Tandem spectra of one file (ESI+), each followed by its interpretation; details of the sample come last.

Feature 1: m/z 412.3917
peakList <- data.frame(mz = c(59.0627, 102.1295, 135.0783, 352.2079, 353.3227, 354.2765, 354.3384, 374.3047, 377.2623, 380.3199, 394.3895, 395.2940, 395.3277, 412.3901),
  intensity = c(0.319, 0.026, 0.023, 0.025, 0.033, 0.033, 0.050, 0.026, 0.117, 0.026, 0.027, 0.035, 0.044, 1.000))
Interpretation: No annotation. RT 1.8 min.

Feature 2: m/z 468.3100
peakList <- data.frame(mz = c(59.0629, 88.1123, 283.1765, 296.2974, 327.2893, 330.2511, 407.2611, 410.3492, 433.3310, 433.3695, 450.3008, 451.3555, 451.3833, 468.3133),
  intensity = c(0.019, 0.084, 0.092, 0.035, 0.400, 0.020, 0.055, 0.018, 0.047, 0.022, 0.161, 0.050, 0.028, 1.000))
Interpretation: LPE 17:0, C22H46NO7P, [M+H]+; lysophosphatidylethanolamine by its class-specific fragments. The spectrum gives chain length, not branching or attachment site. RT 2.1 min.
Assigned peaks: 468.3133: precursor; 327.2893: C20H39O3+ (loss of C2H8NO4P); 88.1123: C5H14N+

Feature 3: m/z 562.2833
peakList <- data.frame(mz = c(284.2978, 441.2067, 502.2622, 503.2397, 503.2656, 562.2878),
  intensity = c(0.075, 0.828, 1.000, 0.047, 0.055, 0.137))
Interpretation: Unassigned. RT 2.2 min.

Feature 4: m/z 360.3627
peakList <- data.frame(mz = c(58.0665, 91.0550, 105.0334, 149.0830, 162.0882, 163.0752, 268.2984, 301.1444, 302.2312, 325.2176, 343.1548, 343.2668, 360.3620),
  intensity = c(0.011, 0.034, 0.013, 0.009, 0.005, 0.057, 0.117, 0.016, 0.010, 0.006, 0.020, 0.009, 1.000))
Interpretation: [M]+ of C25H46N: Cetalkonium, CCCCCCCCCCCCCCCC[N+](C)(C)Cc1ccccc1, or an isomer much like it. Class: Benzene and substituted derivatives. RT 2.3 min.
Candidates for C25H46N [M]+, with the chance of each: Cetalkonium, CCCCCCCCCCCCCCCC[N+](C)(C)Cc1ccccc1 (95%); something else (5%)
Assigned peaks: 360.3620: precursor; 268.2984: C18H38N+ (loss of C7H8); 91.0550: C7H7+

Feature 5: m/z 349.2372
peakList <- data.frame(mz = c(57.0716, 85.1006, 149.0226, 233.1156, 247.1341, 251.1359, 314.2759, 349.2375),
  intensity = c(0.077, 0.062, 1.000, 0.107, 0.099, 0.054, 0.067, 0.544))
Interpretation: Likely formula C21H32O4 ([M+H]+, ion C21H33O4+). Class: Benzene and substituted derivatives. RT 2.8 min.
Assigned peaks: 349.2375: precursor; 247.1341: C15H19O3+ (loss of C6H14O); 233.1156: C14H17O3+ (loss of C7H16O); 149.0226: C8H5O3+; 85.1006: C6H13+

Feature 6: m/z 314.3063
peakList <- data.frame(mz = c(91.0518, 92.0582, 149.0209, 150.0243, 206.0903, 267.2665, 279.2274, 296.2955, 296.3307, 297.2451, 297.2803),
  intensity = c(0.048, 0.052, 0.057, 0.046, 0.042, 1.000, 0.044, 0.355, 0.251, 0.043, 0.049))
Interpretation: Likely formula C19H39NO2 ([M+H]+, ion C19H40NO2+). RT 3.1 min.
Assigned peaks: 296.2955: C19H38NO+ (loss of H2O); 267.2665: C18H35O+ (loss of CH5NO)

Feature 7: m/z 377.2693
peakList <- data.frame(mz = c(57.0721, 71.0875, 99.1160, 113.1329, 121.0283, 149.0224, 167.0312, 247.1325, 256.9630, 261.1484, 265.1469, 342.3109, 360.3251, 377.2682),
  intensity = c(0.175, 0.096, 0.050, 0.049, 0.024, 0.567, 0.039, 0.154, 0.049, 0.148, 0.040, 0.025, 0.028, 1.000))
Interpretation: Likely formula C23H36O4 ([M+H]+, ion C23H37O4+). Class: Benzene and substituted derivatives. RT 3.5 min.
Candidates for C23H36O4 [M+H]+, with the chance of each: CCCCCCCCOC(=O)c1ccccc1C(=O)OC(C(C)C)C(C)C (11%); CC(C)CCCCCOC(=O)c1ccccc1C(=O)OCCCCC(C)C (in silico) (7%); 1-O-heptyl 2-O-octyl benzene-1,2-dicarboxylate, CCCCCCCCOC(=O)c1ccccc1C(=O)OCCCCCCC (in silico) (4%); 2-O-(2-ethylhexyl) 1-O-heptyl benzene-1,2-dicarboxylate, CCCCCCCOC(=O)c1ccccc1C(=O)OCC(CC)CCCC (3%); something else (75%)
Assigned peaks: 377.2682: precursor; 261.1484: C16H21O3+ (loss of C7H16O); 247.1325: C15H19O3+ (loss of C8H18O); 149.0224: C8H5O3+; 121.0283: C7H5O2+; 113.1329: C8H17+; 99.1160: C7H15+

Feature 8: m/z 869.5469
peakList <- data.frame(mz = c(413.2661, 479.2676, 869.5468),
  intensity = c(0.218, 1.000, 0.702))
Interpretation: Not annotated. RT 3.7 min.

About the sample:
Source: Mus musculus
Study design: Male C57BL6 mice were fed control or high-fat diet, some given streptozotocin, and some switched back from high-fat to control chow (diet reversal). Plasma, sciatic nerve and dorsal root ganglia were collected at 16 or 24 weeks of age to study effects on neuropathy by lipidomics.
Strain: C57BL/6
Material: dorsal root ganglia
Time: 24 weeks of age
Treatment: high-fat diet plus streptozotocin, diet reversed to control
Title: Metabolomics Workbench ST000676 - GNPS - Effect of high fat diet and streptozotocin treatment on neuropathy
